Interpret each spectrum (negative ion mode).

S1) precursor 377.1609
377.1608	100	C20H25O7- (precursor)
360.1534	8
359.1501	66	C20H23O6- (H2O lost)
316.1643	6
315.1603	53	C19H23O4- (CH2O3 lost)
297.1504	8	C19H21O3- (CH4O4 lost)
289.1452	11	C17H21O4- (C3H4O3 lost)
285.1505	8	C18H21O3- (C2H4O4 lost)
269.0829	3
268.1429	9
267.1392	92	C18H19O2- (C2H6O5 lost)
252.1155	4
251.1082	5	C17H15O2- (C3H10O5 lost)
241.1245	7	C16H17O2- (C4H8O5 lost)
211.0773	4	C14H11O2- (C6H14O5 lost)
161.0245	4
135.0454	6	C8H7O2-
87.0088	4	C3H3O3-
What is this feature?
Likely formula C20H26O7 ([M-H]-, ion C20H25O7-). Energy setting: 27.5.

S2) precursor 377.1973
377.1972	76	C21H29O6- (precursor)
363.1760	13
362.1736	100	C20H26O6-•
361.1651	12	C20H25O6- (CH4 lost)
345.1713	6	C20H25O5- (CH4O lost)
332.1630	14	C19H24O5-•
331.1570	7
315.1593	3
314.1525	4
284.1425	5
135.0454	3
61.9883	11
What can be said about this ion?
The ion is C21H29O6-. Energy setting: 27.5.

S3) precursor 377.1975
377.1971	100	C21H29O6- (precursor)
359.1858	4	C21H27O5- (H2O lost)
271.1351	2	C17H19O3- (C4H10O3 lost)
231.1025	4	C14H15O3- (C7H14O3 lost)
220.1069	2
219.1028	25	C13H15O3- (C8H14O3 lost)
204.0788	4	C12H12O3-•
193.0866	4	C11H13O3- (C10H16O3 lost)
191.1080	25	C12H15O2- (C9H14O4 lost)
176.0849	3	C11H12O2-•
176.0484	2
166.0635	13	C9H10O3-•
165.0922	4	C10H13O2-
165.0560	4	C9H9O3-
161.0248	2	C9H5O3-
135.0452	3	C8H7O2-
87.0451	2	C4H7O2-
61.9883	5
Best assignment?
The ion is C21H29O6-. Energy setting: 27.5.

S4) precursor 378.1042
162.0278	8
161.0247	5	C9H5O3-
136.0486	3
135.0457	5	C8H7O2-
61.9884	100
59.0137	4
Which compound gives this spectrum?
Level 4: C14H20NO11-. Energy setting: 27.5.

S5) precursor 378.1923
141.1845	7
135.0453	9	C8H7O2-
61.9884	100
59.0137	11	C2H3O2-
Which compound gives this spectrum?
The ion is C20H28NO6-. Energy setting: 27.5.

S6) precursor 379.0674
193.0504	4
185.0094	37	C7H5O6- (C10H10O4 lost)
141.0195	9	C6H5O4-
135.0456	9	C8H7O2-
134.0375	6
117.0561	6	C5H9O3-
99.0089	25	C4H3O3-
97.0296	20	C5H5O2-
79.0190	3
69.0347	100	C4H5O-
59.0138	5	C2H3O2-
55.0188	5	C3H3O-
What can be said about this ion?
Likely formula C17H16O10 ([M-H]-, ion C17H15O10-). Energy setting: 27.5.

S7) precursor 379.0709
379.0707	100	C14H19O10S- (precursor)
96.9602	97	HO4S-
59.0138	7	C2H3O2-
Identity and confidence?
Likely formula C14H20O10S ([M-H]-, ion C14H19O10S-). Energy setting: 27.5.

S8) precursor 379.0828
379.0826	100	C21H15O7- (precursor)
366.0748	18	C20H14O7-•
364.0591	19	C20H12O7-•
334.0846	12	C20H14O5-•
320.0674	15
319.0614	70	C19H11O5- (C2H4O2 lost)
305.0817	14	C19H13O4- (C2H2O3 lost)
305.0448	19
304.0742	15	C19H12O4-•
304.0380	49
291.0662	16	C18H11O4- (C3H4O3 lost)
290.0581	33	C18H10O4-•
289.0511	36
277.0498	10
276.0429	26
275.0359	24
261.0555	14	C17H9O3- (C4H6O4 lost)
247.0403	15
Annotation?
C21H16O7, seen as [M-H]-. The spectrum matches Diphyllin, COc1cc2c(O)c3c(c(-c4ccc5c(c4)OCO5)c2cc1OC)C(=O)OC3 (MSI level 2). Regioisomers cannot be ruled out by MS2. Energy setting: 27.5.
